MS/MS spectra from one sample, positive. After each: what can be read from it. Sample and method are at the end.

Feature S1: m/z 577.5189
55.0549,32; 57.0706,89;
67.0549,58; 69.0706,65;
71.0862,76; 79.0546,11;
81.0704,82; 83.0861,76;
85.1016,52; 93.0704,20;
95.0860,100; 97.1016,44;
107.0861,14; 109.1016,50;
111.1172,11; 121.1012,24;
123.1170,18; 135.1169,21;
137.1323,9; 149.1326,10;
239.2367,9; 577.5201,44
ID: Assigned ions: 95.0860 C7H11+, 83.0861 C6H11+, 81.0704 C6H9+, 57.0706 C4H9+. Ion formula C37H69O4+; adduct and structure open. Likely class: Glycerolipids. Confidence 1.00. RT 695 s.

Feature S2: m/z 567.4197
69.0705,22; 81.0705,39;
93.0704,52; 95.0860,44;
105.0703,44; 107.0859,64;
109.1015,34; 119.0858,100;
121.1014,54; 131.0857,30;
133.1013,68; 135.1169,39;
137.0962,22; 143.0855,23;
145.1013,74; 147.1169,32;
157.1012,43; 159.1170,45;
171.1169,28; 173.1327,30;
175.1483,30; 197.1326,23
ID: Fragments: 145.1013 C11H13+, 133.1013 C10H13+, 121.1014 C9H13+, 119.0858 C9H11+, 107.0859 C8H11+, 93.0704 C7H9+. Ion formula C40H55O2+; adduct and structure open. Likely class: Prenol lipids. Confidence 1.00. RT 704 s.

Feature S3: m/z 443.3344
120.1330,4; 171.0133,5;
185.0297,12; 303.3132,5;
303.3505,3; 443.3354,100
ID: Unassigned. RT 732 s.

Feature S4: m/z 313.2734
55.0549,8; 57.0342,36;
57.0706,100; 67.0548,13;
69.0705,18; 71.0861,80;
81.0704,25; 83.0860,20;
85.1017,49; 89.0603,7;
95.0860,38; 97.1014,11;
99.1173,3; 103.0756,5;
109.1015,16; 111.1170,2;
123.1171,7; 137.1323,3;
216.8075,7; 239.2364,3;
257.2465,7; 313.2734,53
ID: Fragment formulas: 71.0861 C5H11+, 57.0706 C4H9+. Ion formula C19H37O3+; adduct and structure open. Likely class: Glycerolipids. Confidence 1.00. RT 739 s.

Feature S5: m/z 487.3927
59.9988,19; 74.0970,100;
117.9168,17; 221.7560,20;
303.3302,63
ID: Unknown. RT 740 s.

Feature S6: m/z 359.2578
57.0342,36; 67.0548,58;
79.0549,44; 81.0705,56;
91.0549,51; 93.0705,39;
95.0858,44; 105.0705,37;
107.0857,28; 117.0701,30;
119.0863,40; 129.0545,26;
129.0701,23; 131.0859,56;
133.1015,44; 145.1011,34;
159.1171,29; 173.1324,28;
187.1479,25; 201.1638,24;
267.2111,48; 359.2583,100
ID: Assigned ions: 131.0859 C10H11+, 81.0705 C6H9+, 67.0548 C5H7+. Ion formula C23H35O3+; adduct and structure open. Confidence 1.00. RT 741 s.

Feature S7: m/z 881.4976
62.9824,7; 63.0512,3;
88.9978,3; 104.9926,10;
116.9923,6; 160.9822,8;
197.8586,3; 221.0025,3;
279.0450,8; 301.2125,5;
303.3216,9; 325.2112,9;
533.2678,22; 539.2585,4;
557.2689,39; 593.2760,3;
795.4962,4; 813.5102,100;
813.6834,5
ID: Unassigned. RT 795 s.

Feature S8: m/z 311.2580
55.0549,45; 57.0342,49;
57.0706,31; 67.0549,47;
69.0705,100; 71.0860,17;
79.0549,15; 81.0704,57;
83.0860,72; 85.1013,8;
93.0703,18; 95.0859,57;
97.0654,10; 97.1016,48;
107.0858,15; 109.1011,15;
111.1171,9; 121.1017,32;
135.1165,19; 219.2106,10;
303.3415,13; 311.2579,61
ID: Peaks explained: 97.1016 C7H13+, 95.0859 C7H11+, 83.0860 C6H11+, 81.0704 C6H9+, 69.0705 C5H9+, 57.0342 C3H5O+. Ion formula C19H35O3+; adduct and structure open. Likely class: Glycerolipids. Confidence 1.00. RT 801 s.

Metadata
Source given for the study: environmental samples
Mass spectrometer: Q Exactive HF
Preparation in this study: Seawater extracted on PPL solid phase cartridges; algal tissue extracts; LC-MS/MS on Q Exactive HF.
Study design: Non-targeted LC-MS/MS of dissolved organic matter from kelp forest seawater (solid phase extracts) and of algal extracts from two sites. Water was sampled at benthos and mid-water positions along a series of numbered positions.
Setting: kelp forest site 1
Material: algal tissue extract
Study: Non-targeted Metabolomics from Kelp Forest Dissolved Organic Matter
